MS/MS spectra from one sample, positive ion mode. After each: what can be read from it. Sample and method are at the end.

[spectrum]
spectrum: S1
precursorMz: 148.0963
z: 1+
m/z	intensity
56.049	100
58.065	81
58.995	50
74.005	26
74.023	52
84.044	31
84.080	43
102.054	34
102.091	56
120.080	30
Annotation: The ion is C6H14NO3+. (p = 1.00). It comes off at 136 s.
Annotated peaks: 56.049 C3H6N+ (C3H8O3 lost) | 58.065 C3H8N+ (C3H6O3 lost) | 74.023 C2H4NO2+ (C4H10O lost) | 84.044 C4H6NO+ (C2H8O2 lost) | 84.080 C5H10N+ (CH2O2 + H2O lost) | 102.054 C4H8NO2+ (C2H6O lost) | 102.091 C5H12NO+ (CH2O2 lost)

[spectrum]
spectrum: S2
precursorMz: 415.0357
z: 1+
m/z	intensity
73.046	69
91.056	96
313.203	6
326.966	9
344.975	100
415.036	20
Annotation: Not annotated. It comes off at 136 s.

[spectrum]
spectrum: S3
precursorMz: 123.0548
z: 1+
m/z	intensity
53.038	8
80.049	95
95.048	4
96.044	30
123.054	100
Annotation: Putatively Nicotinamide (C6H6N2O, [M+H]+): NC(=O)c1cccnc1. It comes off at 136 s.
Annotated peaks: 53.038 C4H5+ (C2H2N2O lost) | 80.049 C5H6N+ (HNCO lost) | 96.044 C5H6NO+ (HCN lost) | 123.054 precursor

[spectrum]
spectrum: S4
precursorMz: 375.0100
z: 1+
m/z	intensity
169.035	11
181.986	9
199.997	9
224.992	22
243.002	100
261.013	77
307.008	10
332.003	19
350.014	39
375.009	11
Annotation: No annotation. It comes off at 137 s.

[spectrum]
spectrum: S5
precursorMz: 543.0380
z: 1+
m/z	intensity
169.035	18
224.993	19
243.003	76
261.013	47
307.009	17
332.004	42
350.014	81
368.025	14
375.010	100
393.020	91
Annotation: Unassigned. It comes off at 138 s.

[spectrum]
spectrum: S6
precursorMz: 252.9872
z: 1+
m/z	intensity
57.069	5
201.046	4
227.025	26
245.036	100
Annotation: Unassigned. It comes off at 138 s.

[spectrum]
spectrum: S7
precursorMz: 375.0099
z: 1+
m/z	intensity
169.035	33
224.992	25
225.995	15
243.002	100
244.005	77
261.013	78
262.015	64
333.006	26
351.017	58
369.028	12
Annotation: Unassigned. It comes off at 138 s.

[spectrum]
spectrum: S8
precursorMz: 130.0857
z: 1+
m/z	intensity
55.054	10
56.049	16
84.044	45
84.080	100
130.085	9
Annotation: The ion is C6H12NO2+. (p = 1.00). It comes off at 138 s.
Annotated peaks: 55.054 C4H7+ (C2H5NO2 lost) | 56.049 C3H6N+ (C3H6O2 lost) | 84.044 C4H6NO+ (C2H6O lost) | 84.080 C5H10N+ (CH2O2 lost) | 130.085 precursor

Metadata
Organism or sample type: Homo sapiens
MS platform: Orbitrap Fusion Lumos
Extract: cold ethanol protein precipitation
Material: plasma (NIST RM 8231 suite)
Method: C18 HSS T3, positive mode
Group: suite 1 material C
Title: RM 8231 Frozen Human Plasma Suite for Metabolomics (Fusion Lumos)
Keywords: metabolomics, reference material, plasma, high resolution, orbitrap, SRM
